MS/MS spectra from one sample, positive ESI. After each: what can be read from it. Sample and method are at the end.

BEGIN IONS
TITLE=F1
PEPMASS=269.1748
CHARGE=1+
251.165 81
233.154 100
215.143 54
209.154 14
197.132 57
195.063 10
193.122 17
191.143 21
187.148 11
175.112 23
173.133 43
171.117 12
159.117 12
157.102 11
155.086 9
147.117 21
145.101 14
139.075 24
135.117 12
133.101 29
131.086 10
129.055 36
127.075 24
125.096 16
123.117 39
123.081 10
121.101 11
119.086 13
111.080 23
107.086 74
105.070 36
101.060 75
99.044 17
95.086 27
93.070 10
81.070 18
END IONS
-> Composition C15H25O4+; not identified further. Retention time: 7.3 min.
Annotated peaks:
81.070 C6H9+
93.070 C7H9+
95.086 C7H11+
99.044 C5H7O2+
101.060 C5H9O2+
105.070 C8H9+
107.086 C8H11+
111.080 C7H11O+
119.086 C9H11+
123.117 C9H15+
125.096 C8H13O+
127.075 C7H11O2+
129.055 C6H9O3+
131.086 C10H11+
135.117 C10H15+
139.075 C8H11O2+
145.101 C11H13+
147.117 C11H15+
155.086 C12H11+
157.102 C12H13+
159.117 C12H15+
171.117 C13H15+ (C2H10O4 lost)
173.133 C13H17+ (C2H8O4 lost)
175.112 C12H15O+ (C3H10O3 lost)
187.148 C14H19+ (CH6O4 lost)
191.143 C13H19O+ (C2H6O3 lost)
193.122 C12H17O2+ (C3H8O2 lost)
197.132 C15H17+ (H8O4 lost)
209.154 C13H21O2+ (C2H4O2 lost)
215.143 C15H19O+ (3 H2O lost)
233.154 C15H21O2+ (2 H2O lost)
251.165 C15H23O3+ (H2O lost)

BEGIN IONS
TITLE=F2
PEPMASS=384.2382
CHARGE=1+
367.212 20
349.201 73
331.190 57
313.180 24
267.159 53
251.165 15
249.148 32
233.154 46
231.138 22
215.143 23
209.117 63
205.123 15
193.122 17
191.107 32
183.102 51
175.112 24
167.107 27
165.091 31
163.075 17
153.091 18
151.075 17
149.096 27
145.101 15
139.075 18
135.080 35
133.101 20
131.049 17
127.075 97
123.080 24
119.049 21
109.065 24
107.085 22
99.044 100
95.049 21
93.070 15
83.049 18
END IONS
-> Ion C20H34NO6+, likely [M+NH4]+ of C20H30O6; structure open. Retention time: 7.3 min.
Annotated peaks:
83.049 C5H7O+
93.070 C7H9+
95.049 C6H7O+
99.044 C5H7O2+
107.085 C8H11+
109.065 C7H9O+
119.049 C8H7O+
127.075 C7H11O2+
131.049 C9H7O+
139.075 C8H11O2+
145.101 C11H13+
151.075 C9H11O2+
153.091 C9H13O2+
163.075 C10H11O2+
165.091 C10H13O2+
167.107 C10H15O2+
175.112 C12H15O+
183.102 C10H15O3+
191.107 C12H15O2+
193.122 C12H17O2+
205.123 C13H17O2+
209.117 C12H17O3+
233.154 C15H21O2+
249.148 C15H21O3+
251.165 C15H23O3+
267.159 C15H23O4+
313.180 C20H25O3+ (H9NO3 lost)
331.190 C20H27O4+ (2 H2O + NH3 lost)
349.201 C20H29O5+ (H2O + NH3 lost)
367.212 C20H31O6+ (NH3 lost)

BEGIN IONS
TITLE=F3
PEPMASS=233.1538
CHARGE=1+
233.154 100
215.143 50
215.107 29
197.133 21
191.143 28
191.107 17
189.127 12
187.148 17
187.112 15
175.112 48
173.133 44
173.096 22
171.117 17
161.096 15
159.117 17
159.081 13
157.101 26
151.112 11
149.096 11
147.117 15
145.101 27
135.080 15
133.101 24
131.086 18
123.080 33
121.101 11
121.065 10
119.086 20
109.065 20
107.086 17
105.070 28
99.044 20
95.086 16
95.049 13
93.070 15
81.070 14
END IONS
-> Composition C15H21O2+; not identified further. Retention time: 7.3 min.
Annotated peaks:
81.070 C6H9+
93.070 C7H9+
95.049 C6H7O+
95.086 C7H11+
99.044 C5H7O2+
105.070 C8H9+
107.086 C8H11+
109.065 C7H9O+
119.086 C9H11+
121.065 C8H9O+
131.086 C10H11+
145.101 C11H13+ (C4H8O2 lost)
147.117 C11H15+ (C4H6O2 lost)
151.112 C10H15O+ (C5H6O lost)
157.101 C12H13+ (C3H8O2 lost)
159.081 C11H11O+ (C4H10O lost)
159.117 C12H15+ (C3H6O2 lost)
161.096 C11H13O+ (C4H8O lost)
171.117 C13H15+ (C2H6O2 lost)
173.096 C12H13O+ (C3H8O lost)
173.133 C13H17+ (C2H4O2 lost)
175.112 C12H15O+ (C3H6O lost)
187.112 C13H15O+ (C2H6O lost)
187.148 C14H19+ (CH2O2 lost)
189.127 C13H17O+ (C2H4O lost)
191.107 C12H15O2+ (C3H6 lost)
191.143 C13H19O+ (C2H2O lost)
197.133 C15H17+ (2 H2O lost)
215.143 C15H19O+ (H2O lost)
233.154 C15H21O2+ precursor

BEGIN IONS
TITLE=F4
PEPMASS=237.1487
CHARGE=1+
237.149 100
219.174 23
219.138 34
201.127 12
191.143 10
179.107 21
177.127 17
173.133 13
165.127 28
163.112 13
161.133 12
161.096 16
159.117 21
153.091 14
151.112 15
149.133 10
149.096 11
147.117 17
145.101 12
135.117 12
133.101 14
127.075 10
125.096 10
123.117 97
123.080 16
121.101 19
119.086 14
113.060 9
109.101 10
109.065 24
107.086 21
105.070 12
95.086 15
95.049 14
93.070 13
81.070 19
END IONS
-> Composition C14H21O3+; not identified further. Retention time: 7.4 min.
Annotated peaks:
81.070 C6H9+
93.070 C7H9+
95.049 C6H7O+
95.086 C7H11+
105.070 C8H9+
107.086 C8H11+
109.065 C7H9O+
109.101 C8H13+
113.060 C6H9O2+
119.086 C9H11+
123.117 C9H15+
125.096 C8H13O+
127.075 C7H11O2+
135.117 C10H15+
145.101 C11H13+ (C3H8O3 lost)
147.117 C11H15+ (C3H6O3 lost)
149.133 C11H17+ (C3H4O3 lost)
151.112 C10H15O+ (C4H6O2 lost)
153.091 C9H13O2+ (C5H8O lost)
159.117 C12H15+ (C2H6O3 lost)
161.096 C11H13O+ (C3H8O2 lost)
161.133 C12H17+ (C2H4O3 lost)
163.112 C11H15O+ (C3H6O2 lost)
165.127 C11H17O+ (C3H4O2 lost)
173.133 C13H17+ (CH2O2 + H2O lost)
177.127 C12H17O+ (C2H4O2 lost)
179.107 C11H15O2+ (C3H6O lost)
191.143 C13H19O+ (CH2O2 lost)
201.127 C14H17O+ (2 H2O lost)
219.138 C14H19O2+ (H2O lost)
237.149 C14H21O3+ precursor

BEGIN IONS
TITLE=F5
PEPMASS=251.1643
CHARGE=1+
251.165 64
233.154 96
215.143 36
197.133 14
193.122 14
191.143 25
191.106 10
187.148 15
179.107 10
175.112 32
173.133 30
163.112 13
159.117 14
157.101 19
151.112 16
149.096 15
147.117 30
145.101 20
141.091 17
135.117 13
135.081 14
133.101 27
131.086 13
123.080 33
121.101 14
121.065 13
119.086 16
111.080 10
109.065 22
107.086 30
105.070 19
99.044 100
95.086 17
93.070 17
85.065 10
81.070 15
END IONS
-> Composition C15H23O3+; not identified further. Retention time: 7.4 min.
Annotated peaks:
81.070 C6H9+
85.065 C5H9O+
93.070 C7H9+
95.086 C7H11+
99.044 C5H7O2+
105.070 C8H9+
107.086 C8H11+
109.065 C7H9O+
111.080 C7H11O+
119.086 C9H11+
121.065 C8H9O+
131.086 C10H11+
135.117 C10H15+
141.091 C8H13O2+
145.101 C11H13+
147.117 C11H15+
151.112 C10H15O+
157.101 C12H13+ (C3H10O3 lost)
159.117 C12H15+ (C3H8O3 lost)
163.112 C11H15O+ (C4H8O2 lost)
173.133 C13H17+ (C2H6O3 lost)
175.112 C12H15O+ (C3H8O2 lost)
179.107 C11H15O2+ (C4H8O lost)
187.148 C14H19+ (CH2O2 + H2O lost)
191.106 C12H15O2+ (C3H8O lost)
191.143 C13H19O+ (C2H4O2 lost)
193.122 C12H17O2+ (C3H6O lost)
197.133 C15H17+ (3 H2O lost)
215.143 C15H19O+ (2 H2O lost)
233.154 C15H21O2+ (H2O lost)
251.165 C15H23O3+ precursor

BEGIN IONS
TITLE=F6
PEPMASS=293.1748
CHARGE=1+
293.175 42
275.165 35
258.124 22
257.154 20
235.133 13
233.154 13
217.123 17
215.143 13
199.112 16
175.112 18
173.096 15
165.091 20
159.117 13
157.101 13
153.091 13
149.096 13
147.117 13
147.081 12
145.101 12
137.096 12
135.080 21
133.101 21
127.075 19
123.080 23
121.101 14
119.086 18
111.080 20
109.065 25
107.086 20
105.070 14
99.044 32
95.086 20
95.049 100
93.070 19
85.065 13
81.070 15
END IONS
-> Composition C17H25O4+; not identified further. Retention time: 7.4 min.
Annotated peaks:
81.070 C6H9+
85.065 C5H9O+
93.070 C7H9+
95.049 C6H7O+
95.086 C7H11+
99.044 C5H7O2+
105.070 C8H9+
107.086 C8H11+
109.065 C7H9O+
111.080 C7H11O+
119.086 C9H11+
127.075 C7H11O2+
137.096 C9H13O+
145.101 C11H13+
147.081 C10H11O+
147.117 C11H15+
153.091 C9H13O2+
157.101 C12H13+
159.117 C12H15+
165.091 C10H13O2+
173.096 C12H13O+
175.112 C12H15O+
199.112 C14H15O+ (C3H10O3 lost)
215.143 C15H19O+ (C2H6O3 lost)
217.123 C14H17O2+ (C3H8O2 lost)
233.154 C15H21O2+ (C2H4O2 lost)
235.133 C14H19O3+ (C3H6O lost)
257.154 C17H21O2+ (2 H2O lost)
275.165 C17H23O3+ (H2O lost)
293.175 C17H25O4+ precursor

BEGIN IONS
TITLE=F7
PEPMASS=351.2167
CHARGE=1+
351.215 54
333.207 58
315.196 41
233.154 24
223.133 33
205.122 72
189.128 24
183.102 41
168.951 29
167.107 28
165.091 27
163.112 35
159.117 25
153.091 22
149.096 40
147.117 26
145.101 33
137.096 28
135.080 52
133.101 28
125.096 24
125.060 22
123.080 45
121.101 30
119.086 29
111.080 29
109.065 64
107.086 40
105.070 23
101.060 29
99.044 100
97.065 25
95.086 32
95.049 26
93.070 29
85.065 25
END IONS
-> Composition C20H31O5+; not identified further. Retention time: 7.4 min.
Annotated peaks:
85.065 C5H9O+
93.070 C7H9+
95.049 C6H7O+
95.086 C7H11+
97.065 C6H9O+
99.044 C5H7O2+
101.060 C5H9O2+
105.070 C8H9+
107.086 C8H11+
109.065 C7H9O+
111.080 C7H11O+
119.086 C9H11+
125.060 C7H9O2+
125.096 C8H13O+
137.096 C9H13O+
145.101 C11H13+
147.117 C11H15+
153.091 C9H13O2+
159.117 C12H15+
163.112 C11H15O+
165.091 C10H13O2+
167.107 C10H15O2+
183.102 C10H15O3+
189.128 C13H17O+
205.122 C13H17O2+
223.133 C13H19O3+
233.154 C15H21O2+
315.196 C20H27O3+ (2 H2O lost)
333.207 C20H29O4+ (H2O lost)
351.215 C20H31O5+ precursor

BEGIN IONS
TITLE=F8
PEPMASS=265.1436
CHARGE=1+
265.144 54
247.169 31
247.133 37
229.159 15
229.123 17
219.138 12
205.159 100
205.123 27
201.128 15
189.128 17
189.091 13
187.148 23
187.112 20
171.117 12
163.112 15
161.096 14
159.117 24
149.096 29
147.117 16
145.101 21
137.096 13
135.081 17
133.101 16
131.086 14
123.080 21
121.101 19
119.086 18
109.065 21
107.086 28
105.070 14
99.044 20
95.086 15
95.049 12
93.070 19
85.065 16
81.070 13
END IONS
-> Composition C15H21O4+; not identified further. Retention time: 7.4 min.
Annotated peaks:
81.070 C6H9+
85.065 C5H9O+
93.070 C7H9+
95.049 C6H7O+
95.086 C7H11+
99.044 C5H7O2+
105.070 C8H9+
107.086 C8H11+
109.065 C7H9O+
119.086 C9H11+
131.086 C10H11+
137.096 C9H13O+
145.101 C11H13+
147.117 C11H15+
159.117 C12H15+
161.096 C11H13O+
163.112 C11H15O+
171.117 C13H15+ (C2H6O4 lost)
187.112 C13H15O+ (C2H6O3 lost)
187.148 C14H19+ (CH2O4 lost)
189.091 C12H13O2+ (C3H8O2 lost)
189.128 C13H17O+ (C2H4O3 lost)
201.128 C14H17O+ (CH2O2 + H2O lost)
205.123 C13H17O2+ (C2H4O2 lost)
219.138 C14H19O2+ (CH2O2 lost)
229.123 C15H17O2+ (2 H2O lost)
247.133 C15H19O3+ (H2O lost)
265.144 C15H21O4+ precursor

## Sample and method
Source given for the study: environmental samples
Mass spectrometer: Q Exactive
Study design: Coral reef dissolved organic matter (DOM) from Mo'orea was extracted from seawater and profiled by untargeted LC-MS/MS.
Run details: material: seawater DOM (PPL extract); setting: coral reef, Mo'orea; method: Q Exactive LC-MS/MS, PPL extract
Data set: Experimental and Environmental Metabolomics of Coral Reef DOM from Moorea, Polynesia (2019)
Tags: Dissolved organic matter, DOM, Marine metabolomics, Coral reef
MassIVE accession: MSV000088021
